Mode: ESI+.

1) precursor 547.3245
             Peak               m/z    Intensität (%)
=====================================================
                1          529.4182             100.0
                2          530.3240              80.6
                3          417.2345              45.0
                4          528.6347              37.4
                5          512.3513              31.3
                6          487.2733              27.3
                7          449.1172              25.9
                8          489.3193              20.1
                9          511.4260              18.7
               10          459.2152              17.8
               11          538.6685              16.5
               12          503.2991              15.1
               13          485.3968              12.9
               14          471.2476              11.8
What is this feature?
No confident match or formula. RT = 1.3 min

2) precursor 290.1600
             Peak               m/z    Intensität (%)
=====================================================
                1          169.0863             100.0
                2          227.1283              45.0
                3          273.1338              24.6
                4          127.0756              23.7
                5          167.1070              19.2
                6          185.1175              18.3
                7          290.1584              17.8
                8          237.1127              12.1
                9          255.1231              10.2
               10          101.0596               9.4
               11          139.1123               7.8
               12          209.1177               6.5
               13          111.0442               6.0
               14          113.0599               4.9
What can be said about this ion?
Likely formula C13H20O6 ([M+NH4]+, ion C13H24NO6+). Confidence 0.91. RT = 1.4 min.
Assigned peaks: 101.0596 C5H9O2+ | 111.0442 C6H7O2+ | 113.0599 C6H9O2+ | 127.0756 C7H11O2+ | 139.1123 C9H15O+ | 167.1070 C10H15O2+ | 169.0863 C9H13O3+ | 185.1175 C10H17O3+ | 209.1177 C12H17O3+ | 227.1283 C12H19O4+ | 237.1127 C13H17O4+ | 255.1231 C13H19O5+ | 273.1338 C13H21O6+ | 290.1584 precursor
Chance of each structure for C13H20O6 [M+NH4]+: 5% 6,8-dioxotridecanedioic acid, O=C(O)CCCCC(=O)CC(=O)CCCCC(=O)O | 3% CCC1CC(=O)OC(C)CC(=O)OC(C)CC(=O)O1 | 3% CC(C)(CC(=O)CC(=O)CC(C)(C)C(=O)O)C(=O)O (in silico) | 89% other

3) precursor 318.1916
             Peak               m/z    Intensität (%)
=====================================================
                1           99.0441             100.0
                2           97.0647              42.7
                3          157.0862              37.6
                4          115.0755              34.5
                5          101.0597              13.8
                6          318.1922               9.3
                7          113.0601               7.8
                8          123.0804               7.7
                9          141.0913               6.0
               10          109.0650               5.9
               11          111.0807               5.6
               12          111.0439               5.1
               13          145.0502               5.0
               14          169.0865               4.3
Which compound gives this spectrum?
The ion is C15H28NO6+. Confidence 0.98. RT = 1.5 min.
Assigned peaks: 97.0647 C6H9O+ | 99.0441 C5H7O2+ | 101.0597 C5H9O2+ | 109.0650 C7H9O+ | 111.0439 C6H7O2+ | 111.0807 C7H11O+ | 113.0601 C6H9O2+ | 115.0755 C6H11O2+ | 123.0804 C8H11O+ | 141.0913 C8H13O2+ | 145.0502 C6H9O4+ | 157.0862 C8H13O3+ | 169.0865 C9H13O3+ | 318.1922 precursor

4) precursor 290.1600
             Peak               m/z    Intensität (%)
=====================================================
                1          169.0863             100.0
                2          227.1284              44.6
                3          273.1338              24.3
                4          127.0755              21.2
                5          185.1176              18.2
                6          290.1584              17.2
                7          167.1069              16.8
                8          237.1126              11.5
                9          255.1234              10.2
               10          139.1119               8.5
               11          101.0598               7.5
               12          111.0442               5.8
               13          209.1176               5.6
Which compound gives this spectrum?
Likely formula C13H20O6 ([M+NH4]+, ion C13H24NO6+). Confidence 0.91. RT = 1.6 min.
Assigned peaks: 101.0598 C5H9O2+ | 111.0442 C6H7O2+ | 127.0755 C7H11O2+ | 139.1119 C9H15O+ | 167.1069 C10H15O2+ | 169.0863 C9H13O3+ | 185.1176 C10H17O3+ | 209.1176 C12H17O3+ | 227.1284 C12H19O4+ | 237.1126 C13H17O4+ | 255.1234 C13H19O5+ | 273.1338 C13H21O6+ | 290.1584 precursor
Chance of each structure for C13H20O6 [M+NH4]+: 5% 6,8-dioxotridecanedioic acid, O=C(O)CCCCC(=O)CC(=O)CCCCC(=O)O | 3% CCC1CC(=O)OC(C)CC(=O)OC(C)CC(=O)O1 | 3% CC(C)(CC(=O)CC(=O)CC(C)(C)C(=O)O)C(=O)O (in silico) | 89% other

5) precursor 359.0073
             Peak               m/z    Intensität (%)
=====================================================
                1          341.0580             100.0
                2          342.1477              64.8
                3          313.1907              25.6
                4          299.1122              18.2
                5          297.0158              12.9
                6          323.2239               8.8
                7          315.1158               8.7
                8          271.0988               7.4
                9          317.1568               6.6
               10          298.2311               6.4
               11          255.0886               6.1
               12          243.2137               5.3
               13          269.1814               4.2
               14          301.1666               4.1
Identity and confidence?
Not annotated. RT = 2.2 min

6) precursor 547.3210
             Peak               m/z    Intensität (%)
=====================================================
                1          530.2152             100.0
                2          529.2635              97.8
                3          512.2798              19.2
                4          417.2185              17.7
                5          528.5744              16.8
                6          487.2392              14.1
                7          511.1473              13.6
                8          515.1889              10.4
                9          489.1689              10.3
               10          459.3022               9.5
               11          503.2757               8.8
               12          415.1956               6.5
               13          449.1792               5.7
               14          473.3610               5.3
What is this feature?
Unassigned. RT = 2.3 min

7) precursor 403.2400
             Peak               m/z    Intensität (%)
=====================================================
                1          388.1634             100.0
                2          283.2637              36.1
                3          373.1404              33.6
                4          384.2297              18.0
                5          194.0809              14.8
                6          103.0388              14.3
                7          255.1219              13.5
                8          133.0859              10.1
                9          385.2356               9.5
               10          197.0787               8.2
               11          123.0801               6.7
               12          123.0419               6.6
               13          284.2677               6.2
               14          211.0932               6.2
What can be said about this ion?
Unassigned. RT = 2.3 min

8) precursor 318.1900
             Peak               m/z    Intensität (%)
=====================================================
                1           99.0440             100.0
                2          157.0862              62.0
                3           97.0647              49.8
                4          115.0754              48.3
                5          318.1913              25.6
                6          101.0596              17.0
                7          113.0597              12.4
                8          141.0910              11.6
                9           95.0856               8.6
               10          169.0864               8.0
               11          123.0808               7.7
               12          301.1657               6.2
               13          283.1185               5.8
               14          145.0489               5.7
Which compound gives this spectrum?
Likely formula C15H24O6 ([M+NH4]+, ion C15H28NO6+). Confidence 0.93. RT = 2.4 min.
Assigned peaks: 95.0856 C7H11+ | 97.0647 C6H9O+ | 99.0440 C5H7O2+ | 101.0596 C5H9O2+ | 113.0597 C6H9O2+ | 115.0754 C6H11O2+ | 123.0808 C8H11O+ | 141.0910 C8H13O2+ | 145.0489 C6H9O4+ | 157.0862 C8H13O3+ | 169.0864 C9H13O3+ | 301.1657 C15H25O6+ | 318.1913 precursor

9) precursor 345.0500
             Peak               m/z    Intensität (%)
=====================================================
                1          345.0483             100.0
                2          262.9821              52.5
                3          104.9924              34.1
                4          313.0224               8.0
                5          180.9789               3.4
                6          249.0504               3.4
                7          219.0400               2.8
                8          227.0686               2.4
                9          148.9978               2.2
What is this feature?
Unknown. RT = 2.6 min

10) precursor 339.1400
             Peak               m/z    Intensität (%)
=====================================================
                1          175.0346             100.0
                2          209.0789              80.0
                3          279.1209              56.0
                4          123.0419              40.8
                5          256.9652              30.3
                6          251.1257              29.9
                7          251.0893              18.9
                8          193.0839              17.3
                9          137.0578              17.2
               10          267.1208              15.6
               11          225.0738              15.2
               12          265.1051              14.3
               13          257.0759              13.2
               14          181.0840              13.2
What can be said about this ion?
No confident match or formula. RT = 2.6 min

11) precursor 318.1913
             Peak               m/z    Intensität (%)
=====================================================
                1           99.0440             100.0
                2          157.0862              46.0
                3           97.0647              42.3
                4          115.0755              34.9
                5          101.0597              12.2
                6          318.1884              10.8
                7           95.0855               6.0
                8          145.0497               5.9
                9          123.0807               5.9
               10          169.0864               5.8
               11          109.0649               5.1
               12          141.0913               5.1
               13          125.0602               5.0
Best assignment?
The ion is C15H28NO6+. Confidence 0.99. RT = 2.9 min.
Assigned peaks: 95.0855 C7H11+ | 97.0647 C6H9O+ | 99.0440 C5H7O2+ | 101.0597 C5H9O2+ | 109.0649 C7H9O+ | 115.0755 C6H11O2+ | 123.0807 C8H11O+ | 125.0602 C7H9O2+ | 141.0913 C8H13O2+ | 145.0497 C6H9O4+ | 157.0862 C8H13O3+ | 169.0864 C9H13O3+ | 318.1884 precursor

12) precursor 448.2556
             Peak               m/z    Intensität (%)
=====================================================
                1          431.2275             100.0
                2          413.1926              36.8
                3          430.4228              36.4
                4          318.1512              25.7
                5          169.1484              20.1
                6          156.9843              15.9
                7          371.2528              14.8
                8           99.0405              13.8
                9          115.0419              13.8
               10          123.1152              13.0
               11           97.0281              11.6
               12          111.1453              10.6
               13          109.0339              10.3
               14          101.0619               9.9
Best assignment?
Not annotated. RT = 3.0 min

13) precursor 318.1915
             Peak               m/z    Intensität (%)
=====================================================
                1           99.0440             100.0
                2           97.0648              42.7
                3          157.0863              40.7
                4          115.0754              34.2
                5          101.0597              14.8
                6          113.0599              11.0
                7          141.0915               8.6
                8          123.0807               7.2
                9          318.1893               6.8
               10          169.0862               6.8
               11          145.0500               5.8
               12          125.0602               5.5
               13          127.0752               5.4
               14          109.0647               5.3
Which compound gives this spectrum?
The ion is C15H28NO6+. Confidence 0.99. RT = 3.0 min.
Assigned peaks: 97.0648 C6H9O+ | 99.0440 C5H7O2+ | 101.0597 C5H9O2+ | 109.0647 C7H9O+ | 113.0599 C6H9O2+ | 115.0754 C6H11O2+ | 123.0807 C8H11O+ | 125.0602 C7H9O2+ | 127.0752 C7H11O2+ | 141.0915 C8H13O2+ | 145.0500 C6H9O4+ | 157.0863 C8H13O3+ | 169.0862 C9H13O3+ | 318.1893 precursor

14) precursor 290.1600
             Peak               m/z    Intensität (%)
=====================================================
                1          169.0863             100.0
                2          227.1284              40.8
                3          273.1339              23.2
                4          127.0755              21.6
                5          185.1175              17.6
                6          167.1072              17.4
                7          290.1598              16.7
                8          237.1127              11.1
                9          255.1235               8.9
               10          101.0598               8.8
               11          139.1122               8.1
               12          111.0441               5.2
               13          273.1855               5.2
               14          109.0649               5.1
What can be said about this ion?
Likely formula C13H20O6 ([M+NH4]+, ion C13H24NO6+). Confidence 0.91. RT = 3.1 min.
Assigned peaks: 101.0598 C5H9O2+ | 109.0649 C7H9O+ | 111.0441 C6H7O2+ | 127.0755 C7H11O2+ | 139.1122 C9H15O+ | 167.1072 C10H15O2+ | 169.0863 C9H13O3+ | 185.1175 C10H17O3+ | 227.1284 C12H19O4+ | 237.1127 C13H17O4+ | 255.1235 C13H19O5+ | 273.1339 C13H21O6+ | 290.1598 precursor
Chance of each structure for C13H20O6 [M+NH4]+: 5% 6,8-dioxotridecanedioic acid, O=C(O)CCCCC(=O)CC(=O)CCCCC(=O)O | 3% CCC1CC(=O)OC(C)CC(=O)OC(C)CC(=O)O1 | 3% CC(C)(CC(=O)CC(=O)CC(C)(C)C(=O)O)C(=O)O (in silico) | 89% other

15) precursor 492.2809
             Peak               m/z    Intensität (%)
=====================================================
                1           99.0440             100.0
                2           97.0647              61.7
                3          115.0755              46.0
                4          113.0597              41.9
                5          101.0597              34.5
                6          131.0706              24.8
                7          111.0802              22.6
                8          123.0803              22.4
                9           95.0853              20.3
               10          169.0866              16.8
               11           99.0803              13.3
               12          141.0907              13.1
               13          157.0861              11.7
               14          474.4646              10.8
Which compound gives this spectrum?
The ion is C23H42NO10+. Confidence 0.95. RT = 3.2 min.
Assigned peaks: 95.0853 C7H11+ | 97.0647 C6H9O+ | 99.0440 C5H7O2+ | 99.0803 C6H11O+ | 101.0597 C5H9O2+ | 111.0802 C7H11O+ | 113.0597 C6H9O2+ | 115.0755 C6H11O2+ | 123.0803 C8H11O+ | 131.0706 C6H11O3+ | 141.0907 C8H13O2+ | 157.0861 C8H13O3+ | 169.0866 C9H13O3+

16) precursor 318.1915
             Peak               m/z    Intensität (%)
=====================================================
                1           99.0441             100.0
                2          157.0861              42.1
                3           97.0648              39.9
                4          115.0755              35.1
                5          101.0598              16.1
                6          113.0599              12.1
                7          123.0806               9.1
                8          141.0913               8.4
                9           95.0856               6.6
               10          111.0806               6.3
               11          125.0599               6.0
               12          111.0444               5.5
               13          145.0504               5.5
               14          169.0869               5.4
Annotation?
Likely formula C15H24O6 ([M+NH4]+, ion C15H28NO6+). Confidence 0.93. RT = 3.2 min.
Assigned peaks: 95.0856 C7H11+ | 97.0648 C6H9O+ | 99.0441 C5H7O2+ | 101.0598 C5H9O2+ | 111.0444 C6H7O2+ | 111.0806 C7H11O+ | 113.0599 C6H9O2+ | 115.0755 C6H11O2+ | 123.0806 C8H11O+ | 125.0599 C7H9O2+ | 141.0913 C8H13O2+ | 145.0504 C6H9O4+ | 157.0861 C8H13O3+ | 169.0869 C9H13O3+

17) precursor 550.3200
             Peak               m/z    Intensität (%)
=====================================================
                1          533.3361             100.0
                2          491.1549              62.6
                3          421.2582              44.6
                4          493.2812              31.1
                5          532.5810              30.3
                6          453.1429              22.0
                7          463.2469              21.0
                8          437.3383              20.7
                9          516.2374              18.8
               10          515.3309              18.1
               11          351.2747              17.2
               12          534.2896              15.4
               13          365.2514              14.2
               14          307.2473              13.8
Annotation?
Unknown. RT = 3.6 min

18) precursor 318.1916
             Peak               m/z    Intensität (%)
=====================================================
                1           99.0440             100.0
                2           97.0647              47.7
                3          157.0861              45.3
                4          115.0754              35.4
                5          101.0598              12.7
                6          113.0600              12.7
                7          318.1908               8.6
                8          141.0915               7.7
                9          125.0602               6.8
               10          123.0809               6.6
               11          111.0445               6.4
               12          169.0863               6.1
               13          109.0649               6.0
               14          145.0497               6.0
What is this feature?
Likely formula C15H24O6 ([M+NH4]+, ion C15H28NO6+). Confidence 0.93. RT = 3.7 min.
Assigned peaks: 97.0647 C6H9O+ | 99.0440 C5H7O2+ | 101.0598 C5H9O2+ | 109.0649 C7H9O+ | 111.0445 C6H7O2+ | 113.0600 C6H9O2+ | 115.0754 C6H11O2+ | 123.0809 C8H11O+ | 125.0602 C7H9O2+ | 141.0915 C8H13O2+ | 145.0497 C6H9O4+ | 157.0861 C8H13O3+ | 169.0863 C9H13O3+ | 318.1908 precursor

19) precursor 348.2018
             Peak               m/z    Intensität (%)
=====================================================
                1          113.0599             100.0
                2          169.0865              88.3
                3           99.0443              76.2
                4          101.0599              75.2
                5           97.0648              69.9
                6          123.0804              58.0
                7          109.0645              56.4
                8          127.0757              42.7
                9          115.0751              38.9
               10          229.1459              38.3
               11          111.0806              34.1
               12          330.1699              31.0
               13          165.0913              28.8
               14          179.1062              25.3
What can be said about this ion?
The ion is C16H30NO7+. Confidence 0.91. RT = 3.7 min.
Assigned peaks: 97.0648 C6H9O+ | 99.0443 C5H7O2+ | 101.0599 C5H9O2+ | 109.0645 C7H9O+ | 111.0806 C7H11O+ | 113.0599 C6H9O2+ | 115.0751 C6H11O2+ | 123.0804 C8H11O+ | 127.0757 C7H11O2+ | 165.0913 C10H13O2+ | 169.0865 C9H13O3+ | 179.1062 C11H15O2+ | 229.1459 C15H19NO+•

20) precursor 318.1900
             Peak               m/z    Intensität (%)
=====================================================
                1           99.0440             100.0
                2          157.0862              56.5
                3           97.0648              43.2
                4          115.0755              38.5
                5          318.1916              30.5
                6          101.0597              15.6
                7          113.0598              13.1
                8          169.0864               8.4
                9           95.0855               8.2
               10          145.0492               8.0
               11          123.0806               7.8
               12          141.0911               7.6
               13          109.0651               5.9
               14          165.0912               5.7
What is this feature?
Likely formula C15H24O6 ([M+NH4]+, ion C15H28NO6+). Confidence 0.93. RT = 3.8 min.
Assigned peaks: 95.0855 C7H11+ | 97.0648 C6H9O+ | 99.0440 C5H7O2+ | 101.0597 C5H9O2+ | 109.0651 C7H9O+ | 113.0598 C6H9O2+ | 115.0755 C6H11O2+ | 123.0806 C8H11O+ | 141.0911 C8H13O2+ | 145.0492 C6H9O4+ | 157.0862 C8H13O3+ | 165.0912 C10H13O2+ | 169.0864 C9H13O3+ | 318.1916 precursor

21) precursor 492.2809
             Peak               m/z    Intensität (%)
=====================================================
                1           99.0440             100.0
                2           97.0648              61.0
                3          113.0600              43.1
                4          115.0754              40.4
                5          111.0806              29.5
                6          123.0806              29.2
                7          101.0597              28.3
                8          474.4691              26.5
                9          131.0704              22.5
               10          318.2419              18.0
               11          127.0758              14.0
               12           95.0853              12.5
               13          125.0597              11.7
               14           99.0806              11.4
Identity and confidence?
The ion is C23H42NO10+. Confidence 0.95. RT = 3.9 min.
Assigned peaks: 95.0853 C7H11+ | 97.0648 C6H9O+ | 99.0440 C5H7O2+ | 99.0806 C6H11O+ | 101.0597 C5H9O2+ | 111.0806 C7H11O+ | 113.0600 C6H9O2+ | 115.0754 C6H11O2+ | 123.0806 C8H11O+ | 125.0597 C7H9O2+ | 127.0758 C7H11O2+ | 131.0704 C6H11O3+ | 318.2419 C20H32NO2+

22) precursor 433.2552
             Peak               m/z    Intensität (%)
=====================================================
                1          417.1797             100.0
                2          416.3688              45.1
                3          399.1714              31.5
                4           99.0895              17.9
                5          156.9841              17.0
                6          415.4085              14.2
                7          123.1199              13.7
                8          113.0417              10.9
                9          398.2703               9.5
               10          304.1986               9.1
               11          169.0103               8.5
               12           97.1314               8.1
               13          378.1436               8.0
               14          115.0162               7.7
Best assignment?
No confident match or formula. RT = 4.0 min

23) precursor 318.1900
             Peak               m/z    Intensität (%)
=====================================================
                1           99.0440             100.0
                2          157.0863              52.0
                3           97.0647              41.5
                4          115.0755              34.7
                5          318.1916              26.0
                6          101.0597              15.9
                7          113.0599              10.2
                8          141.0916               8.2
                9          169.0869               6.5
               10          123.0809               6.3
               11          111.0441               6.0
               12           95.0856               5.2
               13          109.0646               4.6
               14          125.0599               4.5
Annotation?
Likely formula C15H24O6 ([M+NH4]+, ion C15H28NO6+). Confidence 0.93. RT = 4.0 min.
Assigned peaks: 95.0856 C7H11+ | 97.0647 C6H9O+ | 99.0440 C5H7O2+ | 101.0597 C5H9O2+ | 109.0646 C7H9O+ | 111.0441 C6H7O2+ | 113.0599 C6H9O2+ | 115.0755 C6H11O2+ | 123.0809 C8H11O+ | 125.0599 C7H9O2+ | 141.0916 C8H13O2+ | 157.0863 C8H13O3+ | 169.0869 C9H13O3+ | 318.1916 precursor

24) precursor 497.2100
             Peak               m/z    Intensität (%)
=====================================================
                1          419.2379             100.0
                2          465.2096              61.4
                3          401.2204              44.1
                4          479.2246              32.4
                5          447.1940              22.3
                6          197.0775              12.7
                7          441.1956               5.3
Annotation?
No confident match or formula. RT = 4.2 min

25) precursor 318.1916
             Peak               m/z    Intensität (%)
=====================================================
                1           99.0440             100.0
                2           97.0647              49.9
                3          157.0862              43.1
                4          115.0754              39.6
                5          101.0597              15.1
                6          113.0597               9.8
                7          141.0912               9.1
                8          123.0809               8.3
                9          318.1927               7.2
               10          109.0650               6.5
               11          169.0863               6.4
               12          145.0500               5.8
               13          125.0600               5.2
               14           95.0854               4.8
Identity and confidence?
The ion is C15H28NO6+. Confidence 0.99. RT = 4.3 min.
Assigned peaks: 95.0854 C7H11+ | 97.0647 C6H9O+ | 99.0440 C5H7O2+ | 101.0597 C5H9O2+ | 109.0650 C7H9O+ | 113.0597 C6H9O2+ | 115.0754 C6H11O2+ | 123.0809 C8H11O+ | 125.0600 C7H9O2+ | 141.0912 C8H13O2+ | 145.0500 C6H9O4+ | 157.0862 C8H13O3+ | 169.0863 C9H13O3+ | 318.1927 precursor

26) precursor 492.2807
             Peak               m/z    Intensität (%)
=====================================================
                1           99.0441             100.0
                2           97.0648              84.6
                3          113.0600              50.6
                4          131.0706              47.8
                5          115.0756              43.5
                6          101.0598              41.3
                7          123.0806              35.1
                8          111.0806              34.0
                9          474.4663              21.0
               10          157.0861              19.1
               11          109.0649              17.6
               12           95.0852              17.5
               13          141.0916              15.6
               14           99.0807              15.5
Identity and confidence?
The ion is C23H42NO10+. Confidence 0.95. RT = 4.3 min.
Assigned peaks: 95.0852 C7H11+ | 97.0648 C6H9O+ | 99.0441 C5H7O2+ | 99.0807 C6H11O+ | 101.0598 C5H9O2+ | 109.0649 C7H9O+ | 111.0806 C7H11O+ | 113.0600 C6H9O2+ | 115.0756 C6H11O2+ | 123.0806 C8H11O+ | 131.0706 C6H11O3+ | 141.0916 C8H13O2+ | 157.0861 C8H13O3+

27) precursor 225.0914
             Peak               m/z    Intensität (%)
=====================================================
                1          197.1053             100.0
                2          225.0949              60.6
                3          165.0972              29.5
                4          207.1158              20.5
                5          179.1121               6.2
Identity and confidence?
No confident match or formula. RT = 4.4 min

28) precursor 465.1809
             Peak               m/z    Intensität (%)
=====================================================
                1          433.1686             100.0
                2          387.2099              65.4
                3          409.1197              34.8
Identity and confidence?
No annotation. RT = 4.5 min

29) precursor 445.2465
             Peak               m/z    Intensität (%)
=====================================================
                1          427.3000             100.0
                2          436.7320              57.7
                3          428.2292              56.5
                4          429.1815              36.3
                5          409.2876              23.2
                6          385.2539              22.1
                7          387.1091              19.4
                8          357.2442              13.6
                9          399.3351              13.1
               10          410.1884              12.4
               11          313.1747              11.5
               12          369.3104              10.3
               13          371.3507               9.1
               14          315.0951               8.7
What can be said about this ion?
Unassigned. RT = 4.6 min

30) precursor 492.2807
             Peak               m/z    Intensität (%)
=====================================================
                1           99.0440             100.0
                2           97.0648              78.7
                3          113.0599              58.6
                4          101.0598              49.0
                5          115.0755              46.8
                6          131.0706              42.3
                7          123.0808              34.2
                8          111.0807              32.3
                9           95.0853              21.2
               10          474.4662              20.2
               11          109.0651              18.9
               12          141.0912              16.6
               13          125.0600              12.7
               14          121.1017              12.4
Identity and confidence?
The ion is C23H42NO10+. Confidence 0.95. RT = 4.7 min.
Assigned peaks: 95.0853 C7H11+ | 97.0648 C6H9O+ | 99.0440 C5H7O2+ | 101.0598 C5H9O2+ | 109.0651 C7H9O+ | 111.0807 C7H11O+ | 113.0599 C6H9O2+ | 115.0755 C6H11O2+ | 121.1017 C9H13+ | 123.0808 C8H11O+ | 125.0600 C7H9O2+ | 131.0706 C6H11O3+ | 141.0912 C8H13O2+

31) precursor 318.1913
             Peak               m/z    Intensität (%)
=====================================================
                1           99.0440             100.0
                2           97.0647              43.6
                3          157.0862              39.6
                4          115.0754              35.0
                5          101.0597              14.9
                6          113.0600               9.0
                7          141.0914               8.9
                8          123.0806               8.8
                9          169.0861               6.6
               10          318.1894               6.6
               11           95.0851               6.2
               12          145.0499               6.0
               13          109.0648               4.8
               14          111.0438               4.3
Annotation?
Likely formula C15H24O6 ([M+NH4]+, ion C15H28NO6+). Confidence 0.93. RT = 4.8 min.
Assigned peaks: 95.0851 C7H11+ | 97.0647 C6H9O+ | 99.0440 C5H7O2+ | 101.0597 C5H9O2+ | 109.0648 C7H9O+ | 111.0438 C6H7O2+ | 113.0600 C6H9O2+ | 115.0754 C6H11O2+ | 123.0806 C8H11O+ | 141.0914 C8H13O2+ | 145.0499 C6H9O4+ | 157.0862 C8H13O3+ | 169.0861 C9H13O3+ | 318.1894 precursor

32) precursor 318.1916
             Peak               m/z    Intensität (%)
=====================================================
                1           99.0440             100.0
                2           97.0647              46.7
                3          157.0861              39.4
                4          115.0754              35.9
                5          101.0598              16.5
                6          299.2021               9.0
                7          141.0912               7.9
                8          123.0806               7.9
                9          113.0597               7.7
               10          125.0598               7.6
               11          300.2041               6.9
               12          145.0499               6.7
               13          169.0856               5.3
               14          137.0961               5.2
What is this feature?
The ion is C15H28NO6+. Confidence 0.98. RT = 4.9 min.
Assigned peaks: 97.0647 C6H9O+ | 99.0440 C5H7O2+ | 101.0598 C5H9O2+ | 113.0597 C6H9O2+ | 115.0754 C6H11O2+ | 123.0806 C8H11O+ | 125.0598 C7H9O2+ | 137.0961 C9H13O+ | 141.0912 C8H13O2+ | 145.0499 C6H9O4+ | 157.0861 C8H13O3+ | 169.0856 C9H13O3+

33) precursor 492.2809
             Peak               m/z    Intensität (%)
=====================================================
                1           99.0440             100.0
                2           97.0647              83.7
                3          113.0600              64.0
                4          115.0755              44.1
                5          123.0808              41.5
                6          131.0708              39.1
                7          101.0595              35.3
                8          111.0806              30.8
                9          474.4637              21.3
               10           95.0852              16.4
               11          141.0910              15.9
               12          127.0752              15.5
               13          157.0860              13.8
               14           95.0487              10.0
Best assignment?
The ion is C23H42NO10+. Confidence 0.95. RT = 5.0 min.
Assigned peaks: 95.0487 C6H7O+ | 95.0852 C7H11+ | 97.0647 C6H9O+ | 99.0440 C5H7O2+ | 101.0595 C5H9O2+ | 111.0806 C7H11O+ | 113.0600 C6H9O2+ | 115.0755 C6H11O2+ | 123.0808 C8H11O+ | 127.0752 C7H11O2+ | 131.0708 C6H11O3+ | 141.0910 C8H13O2+ | 157.0860 C8H13O3+

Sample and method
Instrument: LTQ Velos ETD
Run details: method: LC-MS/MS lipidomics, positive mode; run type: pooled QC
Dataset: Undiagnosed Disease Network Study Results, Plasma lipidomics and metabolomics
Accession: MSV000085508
